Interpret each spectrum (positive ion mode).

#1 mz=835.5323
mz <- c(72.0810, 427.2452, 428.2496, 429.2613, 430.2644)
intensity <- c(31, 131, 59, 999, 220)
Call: Ion formula C48H76NaO10+; adduct and structure open. (p = 1.00). RT = 4.0 min

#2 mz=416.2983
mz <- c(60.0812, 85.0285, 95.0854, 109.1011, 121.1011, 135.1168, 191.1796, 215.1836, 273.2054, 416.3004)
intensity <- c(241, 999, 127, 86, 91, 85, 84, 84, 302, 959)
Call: [M+H]+ of CAR 15:1;O2, C22H41NO6 (rule-based lipid annotation). RT = 4.0 min.
Peaks:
  416.3004 C22H42NO6+ (precursor)
  273.2054 C15H29O4+
  191.1796 C14H23+
  135.1168 C10H15+
  121.1011 C9H13+
  109.1011 C8H13+
  95.0854 C7H11+
  85.0285 C4H5O2+
  60.0812 C3H10N+

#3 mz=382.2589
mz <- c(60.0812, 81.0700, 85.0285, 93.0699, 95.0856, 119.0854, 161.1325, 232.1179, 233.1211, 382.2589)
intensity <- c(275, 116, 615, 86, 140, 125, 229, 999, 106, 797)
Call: Fragments are those of a acylcarnitine. Mass fits CAR 14:3;O, C21H35NO5, as [M+H]+. RT = 4.0 min.
Peaks:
  382.2589 C21H36NO5+ (precursor)
  232.1179 C10H18NO5+
  161.1325 C12H17+
  119.0854 C9H11+
  95.0856 C7H11+
  93.0699 C7H9+
  85.0285 C4H5O2+
  81.0700 C6H9+
  60.0812 C3H10N+

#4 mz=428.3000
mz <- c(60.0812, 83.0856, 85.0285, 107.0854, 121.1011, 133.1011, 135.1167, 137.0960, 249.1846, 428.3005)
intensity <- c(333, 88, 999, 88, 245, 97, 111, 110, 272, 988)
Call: acylcarnitine; CAR 16:2;O2; C23H41NO6; [M+H]+. The places of the oxygens and of any double bond are not determined. RT = 4.0 min.
Peaks:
  428.3005 C23H42NO6+ (precursor)
  249.1846 C16H25O2+
  137.0960 C9H13O+
  135.1167 C10H15+
  133.1011 C10H13+
  121.1011 C9H13+
  107.0854 C8H11+
  85.0285 C4H5O2+
  83.0856 C6H11+
  60.0812 C3H10N+

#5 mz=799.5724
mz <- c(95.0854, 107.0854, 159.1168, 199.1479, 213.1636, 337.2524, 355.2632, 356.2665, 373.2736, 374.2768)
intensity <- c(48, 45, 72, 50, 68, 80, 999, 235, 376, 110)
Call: Ion formula C48H79O9+; adduct and structure open. Another ion of the same compound would help confirm this. (p = 0.93). RT = 4.1 min.
Peaks:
  373.2736 C24H37O3+
  355.2632 C24H35O2+
  337.2524 C24H33O+
  213.1636 C16H21+
  199.1479 C15H19+
  159.1168 C12H15+
  107.0854 C8H11+
  95.0854 C7H11+

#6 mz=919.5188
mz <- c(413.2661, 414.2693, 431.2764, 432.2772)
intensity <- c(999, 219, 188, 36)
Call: No confident match or formula. RT = 4.1 min

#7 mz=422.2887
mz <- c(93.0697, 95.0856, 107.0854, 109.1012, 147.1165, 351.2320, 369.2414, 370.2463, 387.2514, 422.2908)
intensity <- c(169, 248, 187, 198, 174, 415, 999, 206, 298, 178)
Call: Ion formula C24H40NO5+; adduct and structure open. (p = 1.00). RT = 4.1 min.
Peaks:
  422.2908 C24H40NO5+ (precursor)
  387.2514 C24H35O4+ loss of H2O + NH3
  369.2414 C24H33O3+ loss of 2 H2O + NH3
  351.2320 C24H31O2+ loss of H9NO3
  147.1165 C11H15+
  109.1012 C8H13+
  107.0854 C8H11+
  95.0856 C7H11+
  93.0697 C7H9+

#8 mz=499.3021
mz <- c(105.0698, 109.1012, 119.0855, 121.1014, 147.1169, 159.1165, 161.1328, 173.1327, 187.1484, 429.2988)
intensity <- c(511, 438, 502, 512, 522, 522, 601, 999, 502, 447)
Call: Ion formula C30H43O6+; adduct and structure open. (p = 1.00). RT = 4.1 min.
Peaks:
  429.2988 C27H41O4+ loss of C3H2O2
  187.1484 C14H19+
  173.1327 C13H17+
  161.1328 C12H17+
  159.1165 C12H15+
  147.1169 C11H15+
  121.1014 C9H13+
  119.0855 C9H11+
  109.1012 C8H13+
  105.0698 C8H9+

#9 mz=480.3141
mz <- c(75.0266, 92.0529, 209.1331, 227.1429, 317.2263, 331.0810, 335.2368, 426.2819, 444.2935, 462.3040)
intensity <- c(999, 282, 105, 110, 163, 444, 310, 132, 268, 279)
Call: Ion C27H46NO4S+, likely [M+H]+ of C27H45NO4S; structure open. (p = 0.90). RT = 4.2 min.
Chance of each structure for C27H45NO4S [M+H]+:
  CSCCNC(=O)CCC(C)C1CCC2C3C(O)CC4CC(O)CCC4(C)C3CC(=O)C12C (in silico), p=0.14
  other, p=0.86
Peaks:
  462.3040 C27H44NO3S+ loss of H2O
  444.2935 C27H42NO2S+ loss of 2 H2O
  426.2819 C27H40NOS+ loss of 3 H2O
  335.2368 C24H31O+
  317.2263 C24H29+
  227.1429 C16H19O+
  209.1331 C16H17+
  92.0529 C3H10NS+
  75.0266 C3H7S+

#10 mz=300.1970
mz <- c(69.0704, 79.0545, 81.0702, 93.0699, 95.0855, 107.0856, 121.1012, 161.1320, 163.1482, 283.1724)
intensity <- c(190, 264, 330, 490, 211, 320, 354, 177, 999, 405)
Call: Ion formula C16H30NO2S+; adduct and structure open. (p = 0.93). RT = 4.2 min.
Peaks:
  283.1724 C16H27O2S+ loss of NH3
  163.1482 C12H19+
  161.1320 C12H17+
  121.1012 C9H13+
  107.0856 C8H11+
  95.0855 C7H11+
  93.0699 C7H9+
  81.0702 C6H9+
  79.0545 C6H7+
  69.0704 C5H9+

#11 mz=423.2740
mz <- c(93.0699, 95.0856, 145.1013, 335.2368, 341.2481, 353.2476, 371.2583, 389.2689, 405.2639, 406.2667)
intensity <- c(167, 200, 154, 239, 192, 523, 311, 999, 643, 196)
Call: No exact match. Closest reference: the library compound, CC(CCC(=O)O)C1CCC2C3C(=O)C(O)C4CC(O)CCC4(C)C3CCC12C ([M+H]+ 407.2792), shifted by +15.9949 (+O). Ion C24H39O6+, neutral C24H38O6. The scaffold is a hypothesis. RT = 4.2 min.
Peaks:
  405.2639 C24H37O5+ loss of H2O
  341.2481 C23H33O2+ loss of CH6O4
  145.1013 C11H13+
  95.0856 C7H11+
  93.0699 C7H9+

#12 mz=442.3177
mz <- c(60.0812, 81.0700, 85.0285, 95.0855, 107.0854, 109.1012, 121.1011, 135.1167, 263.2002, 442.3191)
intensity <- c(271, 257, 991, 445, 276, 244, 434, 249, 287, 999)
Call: acylcarnitine; CAR 17:2;O2; C24H43NO6; [M+H]+. RT = 4.3 min.
Peaks:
  442.3191 C24H44NO6+ (precursor)
  263.2002 C17H27O2+
  135.1167 C10H15+
  121.1011 C9H13+
  109.1012 C8H13+
  107.0854 C8H11+
  95.0855 C7H11+
  85.0285 C4H5O2+
  81.0700 C6H9+
  60.0812 C3H10N+

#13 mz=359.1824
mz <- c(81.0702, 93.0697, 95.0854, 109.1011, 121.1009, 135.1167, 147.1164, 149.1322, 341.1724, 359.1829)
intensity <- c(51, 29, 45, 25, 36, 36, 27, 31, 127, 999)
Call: Ion C19H28NaO5+, likely [M+Na]+ of C19H28O5; structure open. (p = 0.92). RT = 4.3 min.
Peaks:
  359.1829 C19H28NaO5+ (precursor)
  341.1724 C19H26NaO4+ loss of H2O
  149.1322 C11H17+
  147.1164 C11H15+
  135.1167 C10H15+
  121.1009 C9H13+
  109.1011 C8H13+
  95.0854 C7H11+
  93.0697 C7H9+
  81.0702 C6H9+

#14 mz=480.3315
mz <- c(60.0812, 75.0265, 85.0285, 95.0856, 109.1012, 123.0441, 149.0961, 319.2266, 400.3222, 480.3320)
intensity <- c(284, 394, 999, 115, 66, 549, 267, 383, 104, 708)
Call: acylcarnitine; CAR 20:4;O2; C27H45NO6; [M+H]+. RT = 4.4 min.
Peaks:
  480.3320 C27H46NO6+ (precursor)
  400.3222 C26H42NO2+ loss of CH4O4
  319.2266 C20H31O3+
  149.0961 C10H13O+
  123.0441 C7H7O2+
  109.1012 C8H13+
  95.0856 C7H11+
  85.0285 C4H5O2+
  60.0812 C3H10N+

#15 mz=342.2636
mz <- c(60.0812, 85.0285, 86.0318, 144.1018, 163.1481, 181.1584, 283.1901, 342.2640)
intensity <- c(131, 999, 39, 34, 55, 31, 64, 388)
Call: acylcarnitine; CAR 12:1; C19H35NO4; [M+H]+. RT = 4.4 min.
Peaks:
  342.2640 C19H36NO4+ (precursor)
  283.1901 C16H27O4+ loss of C3H9N
  163.1481 C12H19+
  85.0285 C4H5O2+
  60.0812 C3H10N+

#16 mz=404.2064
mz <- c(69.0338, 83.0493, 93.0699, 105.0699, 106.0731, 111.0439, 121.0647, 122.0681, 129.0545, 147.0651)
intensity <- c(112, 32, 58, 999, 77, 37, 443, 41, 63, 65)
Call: Ion C22H30NO6+, likely [M+NH4]+ of C22H26O6; structure open. (p = 0.98). RT = 4.4 min.
Chance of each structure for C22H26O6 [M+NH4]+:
  Cc1ccc(C2OC3COC(c4ccc(C)cc4)OC3C(C(O)CO)O2)cc1, p=0.47
  Cc1ccc(C2OCC(C(O)C(O)C3COC(c4ccc(C)cc4)O3)O2)cc1, p=0.09
  Cc1ccccc1C1OC2COC(c3ccccc3C)OC2C(C(O)CO)O1, p=0.04
  Cc1ccc(C2OCC(C3OC(c4ccc(C)cc4)OC3C(O)CO)O2)cc1, p=0.03
  other, p=0.37
Peaks:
  147.0651 C6H11O4+
  129.0545 C6H9O3+
  121.0647 C8H9O+
  105.0699 C8H9+
  93.0699 C7H9+
  69.0338 C4H5O+

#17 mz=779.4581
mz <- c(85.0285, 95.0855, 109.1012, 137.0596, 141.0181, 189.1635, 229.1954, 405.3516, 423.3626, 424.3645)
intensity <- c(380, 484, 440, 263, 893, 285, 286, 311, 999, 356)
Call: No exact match. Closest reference: Olean-12-en-28-oic acid, 3-[(3-O-beta-D-glucopyranosyl-beta-D-glucopyranuronosyl)oxy]-, (3beta)-, CC1(C)CCC2(C(=O)O)CCC3(C)C(=CCC4C5(C)CCC(OC6OC(C(=O)O)C(O)C(OC7OC(CO)C(O)C(O)C7O)C6O)C(C)(C)C5CCC43C)C2C1 ([M+H]+ 795.4525), shifted by -15.9949 (-O). Formula C42H66O13, [M+H]+. The formula is firmer than the structure. RT = 4.5 min.
Peaks:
  423.3626 C30H47O+
  189.1635 C14H21+
  141.0181 C6H5O4+
  109.1012 C8H13+
  95.0855 C7H11+
  85.0285 C4H5O2+

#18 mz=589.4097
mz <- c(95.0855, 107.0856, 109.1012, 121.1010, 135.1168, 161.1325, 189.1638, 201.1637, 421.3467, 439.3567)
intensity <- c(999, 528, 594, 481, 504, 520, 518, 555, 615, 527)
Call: Ion formula C35H57O7+; adduct and structure open. (p = 1.00). RT = 4.5 min.
Peaks:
  439.3567 C30H47O2+
  421.3467 C30H45O+
  201.1637 C15H21+
  189.1638 C14H21+
  161.1325 C12H17+
  135.1168 C10H15+
  121.1010 C9H13+
  109.1012 C8H13+
  107.0856 C8H11+
  95.0855 C7H11+

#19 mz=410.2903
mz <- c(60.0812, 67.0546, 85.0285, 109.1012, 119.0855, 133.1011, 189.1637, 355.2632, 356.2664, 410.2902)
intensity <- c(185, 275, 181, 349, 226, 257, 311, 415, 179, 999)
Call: Level 3: CAR 16:3;O | C23H39NO5 | [M+H]+. RT = 4.5 min.
Peaks:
  410.2902 C23H40NO5+ (precursor)
  189.1637 C14H21+
  133.1011 C10H13+
  119.0855 C9H11+
  109.1012 C8H13+
  85.0285 C4H5O2+
  67.0546 C5H7+
  60.0812 C3H10N+

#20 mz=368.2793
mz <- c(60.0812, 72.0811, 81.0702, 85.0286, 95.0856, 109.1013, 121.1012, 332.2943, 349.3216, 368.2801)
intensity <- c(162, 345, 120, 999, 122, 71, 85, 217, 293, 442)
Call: Ion formula C21H38NO4+; adduct and structure open. (p = 1.00). RT = 4.6 min.
Peaks:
  368.2801 C21H38NO4+ (precursor)
  121.1012 C9H13+
  109.1013 C8H13+
  95.0856 C7H11+
  85.0286 C4H5O2+
  81.0702 C6H9+
  72.0811 C4H10N+
  60.0812 C3H10N+

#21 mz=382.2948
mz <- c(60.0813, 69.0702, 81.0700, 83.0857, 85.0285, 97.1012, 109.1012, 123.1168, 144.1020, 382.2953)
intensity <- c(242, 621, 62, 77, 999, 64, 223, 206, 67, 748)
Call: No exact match. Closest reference: CAR 18:2 ([M+H]+ 424.3421), shifted by -42.0470 (-C3H6). So [M+H]+ of C22H39NO4. Likely change: C3H6 fewer (shorter chain). The link is tentative. RT = 4.6 min.
Peaks:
  382.2953 C22H40NO4+ (precursor)
  144.1020 C7H14NO2+
  123.1168 C9H15+
  109.1012 C8H13+
  97.1012 C7H13+
  85.0285 C4H5O2+
  83.0857 C6H11+
  81.0700 C6H9+
  69.0702 C5H9+
  60.0813 C3H10N+

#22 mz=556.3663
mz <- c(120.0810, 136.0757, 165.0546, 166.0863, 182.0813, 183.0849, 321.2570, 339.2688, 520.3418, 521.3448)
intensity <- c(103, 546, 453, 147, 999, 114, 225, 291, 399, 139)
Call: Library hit: Tyr-DCA; C33H49NO6; [M+H]+; CC(CCC(=O)NC(Cc1ccc(O)cc1)C(=O)O)C1CCC2C3CCC4CC(O)CCC4(C)C3CC(O)C12C. The isomer Tyr-CDCA (CC(CCC(=O)NC(Cc1ccc(O)cc1)C(=O)O)C1CCC2C3C(O)CC4CC(O)CCC4(C)C3CCC12C) fits about as well. RT = 4.7 min.
Peaks:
  520.3418 C33H46NO4+ loss of 2 H2O
  339.2688 C24H35O+
  321.2570 C24H33+
  182.0813 C9H12NO3+
  165.0546 C9H9O3+
  136.0757 C8H10NO+

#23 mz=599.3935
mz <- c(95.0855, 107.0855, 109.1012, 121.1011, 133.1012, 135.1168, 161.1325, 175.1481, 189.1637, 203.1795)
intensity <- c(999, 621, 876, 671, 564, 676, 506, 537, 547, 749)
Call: Ion formula C36H55O7+; adduct and structure open. (p = 1.00). RT = 4.8 min.
Peaks:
  203.1795 C15H23+
  189.1637 C14H21+
  175.1481 C13H19+
  161.1325 C12H17+
  135.1168 C10H15+
  133.1012 C10H13+
  121.1011 C9H13+
  109.1012 C8H13+
  107.0855 C8H11+
  95.0855 C7H11+

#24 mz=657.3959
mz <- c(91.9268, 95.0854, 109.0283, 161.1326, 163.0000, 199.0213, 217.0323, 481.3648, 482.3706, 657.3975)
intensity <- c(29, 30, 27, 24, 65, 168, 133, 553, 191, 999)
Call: Ion C36H58NaO9+, likely [M+Na]+ of C36H58O9; structure open. (p = 0.94). RT = 4.8 min.
Peaks:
  657.3975 C36H58NaO9+ (precursor)
  481.3648 C30H50NaO3+
  217.0323 C6H10NaO7+
  199.0213 C6H8NaO6+
  163.0000 C6H4NaO4+
  161.1326 C12H17+
  109.0283 C6H5O2+
  95.0854 C7H11+

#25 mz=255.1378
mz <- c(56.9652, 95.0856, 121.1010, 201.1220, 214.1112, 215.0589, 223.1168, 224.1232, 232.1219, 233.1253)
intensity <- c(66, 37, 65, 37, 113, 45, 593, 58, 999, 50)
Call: No annotation. RT = 4.8 min

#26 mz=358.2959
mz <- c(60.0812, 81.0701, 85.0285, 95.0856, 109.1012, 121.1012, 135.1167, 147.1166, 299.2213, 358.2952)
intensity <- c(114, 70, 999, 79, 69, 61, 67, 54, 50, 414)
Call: Fragments are those of a acylcarnitine. Mass fits CAR 13:0, C20H39NO4, as [M+H]+. RT = 4.9 min.
Peaks:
  358.2952 C20H40NO4+ (precursor)
  299.2213 C17H31O4+ loss of C3H9N
  147.1166 C11H15+
  135.1167 C10H15+
  121.1012 C9H13+
  109.1012 C8H13+
  95.0856 C7H11+
  85.0285 C4H5O2+
  81.0701 C6H9+
  60.0812 C3H10N+

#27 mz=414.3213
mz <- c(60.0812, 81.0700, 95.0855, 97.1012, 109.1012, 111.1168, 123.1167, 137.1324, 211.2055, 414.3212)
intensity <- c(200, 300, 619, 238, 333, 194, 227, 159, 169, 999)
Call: Ion formula C23H44NO5+; adduct and structure open. (p = 1.00). RT = 4.9 min.
Peaks:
  414.3212 C23H44NO5+ (precursor)
  211.2055 C14H27O+
  137.1324 C10H17+
  123.1167 C9H15+
  111.1168 C8H15+
  109.1012 C8H13+
  97.1012 C7H13+
  95.0855 C7H11+
  81.0700 C6H9+
  60.0812 C3H10N+

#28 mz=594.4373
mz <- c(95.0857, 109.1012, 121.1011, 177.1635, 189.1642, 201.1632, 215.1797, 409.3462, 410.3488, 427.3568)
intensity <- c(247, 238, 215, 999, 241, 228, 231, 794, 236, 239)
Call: Ion C34H60NO7+, likely [M+NH4]+ of C34H56O7; structure open. (p = 0.91). RT = 5.0 min.
Peaks:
  427.3568 C29H47O2+
  215.1797 C16H23+
  201.1632 C15H21+
  189.1642 C14H21+
  177.1635 C13H21+
  121.1011 C9H13+
  109.1012 C8H13+
  95.0857 C7H11+

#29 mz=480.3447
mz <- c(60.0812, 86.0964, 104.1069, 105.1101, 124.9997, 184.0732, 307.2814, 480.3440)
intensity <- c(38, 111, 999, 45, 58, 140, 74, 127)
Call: Ion formula C24H51NO6P+; adduct and structure open. (p = 1.00). RT = 5.0 min.
Peaks:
  480.3440 C24H51NO6P+ (precursor)
  184.0732 C5H15NO4P+
  124.9997 C2H6O4P+
  104.1069 C5H14NO+
  86.0964 C5H12N+

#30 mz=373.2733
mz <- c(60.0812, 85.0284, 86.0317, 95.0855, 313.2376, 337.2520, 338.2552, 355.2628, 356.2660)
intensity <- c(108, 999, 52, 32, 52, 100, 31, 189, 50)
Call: Ion formula C24H37O3+; adduct and structure open. Possibly formed in the source. (p = 0.92). RT = 5.0 min.
Peaks:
  355.2628 C24H35O2+ loss of H2O
  337.2520 C24H33O+ loss of 2 H2O
  85.0284 C4H5O2+

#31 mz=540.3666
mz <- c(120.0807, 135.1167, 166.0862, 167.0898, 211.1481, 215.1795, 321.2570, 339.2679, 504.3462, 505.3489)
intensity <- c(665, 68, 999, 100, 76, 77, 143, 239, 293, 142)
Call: Phe-DCA, C33H49NO5, [M+H]+, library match (level 2). SMILES CC(CCC(=O)NC(Cc1ccccc1)C(=O)O)C1CCC2C3CCC4CC(O)CCC4(C)C3CC(O)C12C Ambiguous: Phenylalanine conjugated chenodeoxycholic acid (CC(CCC(=O)NC(Cc1ccccc1)C(=O)O)C1CCC2C3C(O)CC4CC(O)CCC4(C)C3CCC12C) fits too. RT = 5.1 min.
Peaks:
  504.3462 C33H46NO3+ loss of 2 H2O
  339.2679 C24H35O+
  321.2570 C24H33+
  215.1795 C16H23+
  211.1481 C16H19+
  166.0862 C9H12NO2+
  135.1167 C10H15+
  120.0807 C8H10N+

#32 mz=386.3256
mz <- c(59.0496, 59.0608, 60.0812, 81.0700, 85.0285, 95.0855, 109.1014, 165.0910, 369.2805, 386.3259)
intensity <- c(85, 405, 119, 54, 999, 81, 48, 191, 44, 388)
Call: Level 3: CAR 15:0 | C22H43NO4 | [M+H]+. RT = 5.1 min.
Peaks:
  386.3259 C22H44NO4+ (precursor)
  165.0910 C10H13O2+
  109.1014 C8H13+
  95.0855 C7H11+
  85.0285 C4H5O2+
  81.0700 C6H9+
  60.0812 C3H10N+
  59.0496 C3H7O+

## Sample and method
Organism: Mus musculus
Instrument: Q Exactive
Method: C18 UHPLC, Q Exactive, positive mode
Material: feces
Strain: C57BL/6N
Dataset: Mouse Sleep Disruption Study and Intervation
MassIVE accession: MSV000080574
